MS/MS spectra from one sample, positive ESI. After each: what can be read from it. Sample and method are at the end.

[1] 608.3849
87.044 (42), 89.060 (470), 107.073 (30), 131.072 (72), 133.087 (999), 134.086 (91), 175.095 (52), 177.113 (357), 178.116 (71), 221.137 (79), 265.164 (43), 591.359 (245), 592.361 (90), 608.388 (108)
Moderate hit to HO-PEG13-OH, O(CCOCCOCCO)CCOCCOCCOCCOCCOCCOCCOCCOCCOCCO; C26H54O14 as [M+NH4]+. The formula is firmer than the structure. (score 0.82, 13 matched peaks). Elutes at 3.9 min.

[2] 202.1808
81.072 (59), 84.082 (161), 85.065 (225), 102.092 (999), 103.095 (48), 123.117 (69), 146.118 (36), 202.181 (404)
C11H23NO2, seen as [M+H]+. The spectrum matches 4-Hydroxy-1-(2-hydroxyethyl)-2,2,6,6-tetramethylpiperidine, CC1(C)CC(O)CC(C)(C)N1CCO (MSI level 2). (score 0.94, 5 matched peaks). Elutes at 0.3 min.

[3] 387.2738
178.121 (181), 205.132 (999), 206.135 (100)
Composition C20H36N4NaO2+; not identified further. (p = 0.98). Elutes at 4.1 min.

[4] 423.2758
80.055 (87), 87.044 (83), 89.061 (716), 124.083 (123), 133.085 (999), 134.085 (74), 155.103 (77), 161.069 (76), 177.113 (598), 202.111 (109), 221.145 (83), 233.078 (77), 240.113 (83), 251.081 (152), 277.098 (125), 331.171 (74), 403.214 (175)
Unknown. Elutes at 4.2 min.

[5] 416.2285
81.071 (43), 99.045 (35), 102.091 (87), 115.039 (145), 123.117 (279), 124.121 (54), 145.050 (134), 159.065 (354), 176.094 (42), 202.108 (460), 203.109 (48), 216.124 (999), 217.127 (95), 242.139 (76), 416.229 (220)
Likely formula C20H33NO8 ([M+H]+, ion C20H34NO8+). (p = 0.98). Elutes at 3.4 min.
Possible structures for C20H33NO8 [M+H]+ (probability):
COC(=O)CCC(=O)OCCN1C(C)(C)CC(OC(=O)CCC(=O)O)CC1(C)C (in silico) (0.17)
none of these (0.83)

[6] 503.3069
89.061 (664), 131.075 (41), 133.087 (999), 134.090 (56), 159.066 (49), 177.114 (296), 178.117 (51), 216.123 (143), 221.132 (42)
[M+H]+ of undecaethylene glycol (C22H46O12); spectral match. OCCOCCOCCOCCOCCOCCOCCOCCOCCOCCOCCO. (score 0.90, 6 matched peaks). Elutes at 3.7 min.

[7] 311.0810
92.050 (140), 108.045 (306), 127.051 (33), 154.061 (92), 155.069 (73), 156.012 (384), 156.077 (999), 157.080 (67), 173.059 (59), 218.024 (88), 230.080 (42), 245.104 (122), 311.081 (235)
Composition C12H15N4O4S+; not identified further. Class: Benzene and substituted derivatives. (p = 1.00). Elutes at 4.3 min.

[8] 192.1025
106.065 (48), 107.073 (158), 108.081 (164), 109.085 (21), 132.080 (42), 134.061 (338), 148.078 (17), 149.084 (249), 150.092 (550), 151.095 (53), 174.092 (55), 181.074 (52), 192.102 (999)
Composition C11H14NO2+; not identified further. Class: Pyridines and derivatives. (p = 1.00). Elutes at 2.7 min.

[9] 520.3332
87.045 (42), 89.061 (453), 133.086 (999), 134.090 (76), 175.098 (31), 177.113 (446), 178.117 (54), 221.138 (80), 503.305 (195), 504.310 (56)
Level 3: C22H46O12 | [M+NH4]+ | undecaethylene glycol or isomer | C(COCCOCCOCCOCCO)OCCOCCOCCOCCOCCOCCO. Elutes at 3.7 min.

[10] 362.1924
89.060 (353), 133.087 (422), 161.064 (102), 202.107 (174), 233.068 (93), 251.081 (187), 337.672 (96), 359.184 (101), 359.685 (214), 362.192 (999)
No confident match or formula. Elutes at 4.0 min.

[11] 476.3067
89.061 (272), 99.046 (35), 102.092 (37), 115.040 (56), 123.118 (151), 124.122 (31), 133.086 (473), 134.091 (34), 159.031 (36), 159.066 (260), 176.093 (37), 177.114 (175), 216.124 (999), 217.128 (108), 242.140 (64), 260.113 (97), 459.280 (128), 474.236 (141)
Composition C20H46NO11+; not identified further. Class: Organooxygen compounds. (p = 0.93). Elutes at 3.6 min.

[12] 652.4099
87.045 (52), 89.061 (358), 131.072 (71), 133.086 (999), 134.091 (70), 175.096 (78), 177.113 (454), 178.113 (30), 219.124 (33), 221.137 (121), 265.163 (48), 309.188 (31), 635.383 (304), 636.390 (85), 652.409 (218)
[M+NH4]+ of C28H58O15. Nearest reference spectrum HO-PEG14-OH, OCCOCCOCCOCCOCCOCCOCCOCCOCCOCCOCCOCCOCCOCCO; the fit is partial, so an isomer is as likely. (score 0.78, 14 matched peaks). Elutes at 4.0 min.

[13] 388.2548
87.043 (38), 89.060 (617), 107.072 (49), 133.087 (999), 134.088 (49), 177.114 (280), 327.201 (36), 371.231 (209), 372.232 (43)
Composition C16H38NO9+; not identified further. Class: Organooxygen compounds. (p = 0.99). Elutes at 3.3 min.

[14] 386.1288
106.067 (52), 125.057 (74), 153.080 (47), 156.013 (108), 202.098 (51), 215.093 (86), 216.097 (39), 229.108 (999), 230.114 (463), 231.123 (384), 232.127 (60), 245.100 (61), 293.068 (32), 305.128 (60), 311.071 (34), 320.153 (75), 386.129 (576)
Likely formula C18H19N5O3S ([M+H]+, ion C18H20N5O3S+). Class: Benzene and substituted derivatives. (p = 0.97). Elutes at 5.9 min.
Possible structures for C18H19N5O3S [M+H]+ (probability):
Nc1ccc(S(=O)(=O)Nc2nc3ccccc3nc2N2CCOCC2)cc1 (0.11)
none of these (0.89)

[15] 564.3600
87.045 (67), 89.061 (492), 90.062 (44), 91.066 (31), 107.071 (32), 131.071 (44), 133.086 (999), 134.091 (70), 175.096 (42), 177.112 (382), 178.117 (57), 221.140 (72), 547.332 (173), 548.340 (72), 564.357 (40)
[M+NH4]+, C24H50O13, OCCOCCOCCOCCOCCOCCOCCOCCOCCOCCOCCOCCO, dodecaethylene glycol [level 2] Isomers are not excluded. Elutes at 3.8 min.

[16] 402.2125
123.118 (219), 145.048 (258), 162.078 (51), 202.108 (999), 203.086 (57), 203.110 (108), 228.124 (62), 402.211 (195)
Likely formula C19H31NO8 ([M+H]+, ion C19H32NO8+). Class: Carboxylic acids and derivatives. (p = 0.98). Elutes at 2.6 min.
Possible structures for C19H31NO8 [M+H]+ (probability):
CC1(C)CC(OC(=O)CCC(=O)O)CC(C)(C)N1CCOC(=O)CCC(=O)O (in silico) (0.22)
none of these (0.78)

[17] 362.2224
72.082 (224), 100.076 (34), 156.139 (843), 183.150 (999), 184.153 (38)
Best formula C23H27N3O as [M+H]+; not identified further. Elutes at 4.1 min.

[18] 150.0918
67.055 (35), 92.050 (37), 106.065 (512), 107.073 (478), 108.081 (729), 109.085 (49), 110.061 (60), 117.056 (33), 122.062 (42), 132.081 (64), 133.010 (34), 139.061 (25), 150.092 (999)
Likely formula C9H11NO ([M+H]+, ion C9H12NO+). (p = 0.74). Elutes at 0.4 min.

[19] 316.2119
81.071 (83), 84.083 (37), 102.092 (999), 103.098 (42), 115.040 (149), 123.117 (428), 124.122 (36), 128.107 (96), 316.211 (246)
Likely formula C16H29NO5 ([M+H]+, ion C16H30NO5+). Class: Fatty Acyls. (p = 0.91). Elutes at 2.6 min.
Possible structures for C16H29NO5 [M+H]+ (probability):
COC(=O)CCC(=O)OCCN1C(C)(C)CC(O)CC1(C)C (0.11)
CC1(C)CC(OC(=O)CCCC(=O)O)CC(C)(C)N1CCO (in silico) (0.03)
COC(=O)CCC(=O)OC1CC(C)(C)N(CCO)C(C)(C)C1 (in silico) (0.03)
none of these (0.83)

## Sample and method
Mass spectrometer: maXis
Run type: blank
Method: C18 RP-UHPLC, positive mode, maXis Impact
Data set: GFOP - Food - Plate20 fruit/veg
Keywords: Global FoodOmics, GFOP, food, fruit, vegetable, metabolome
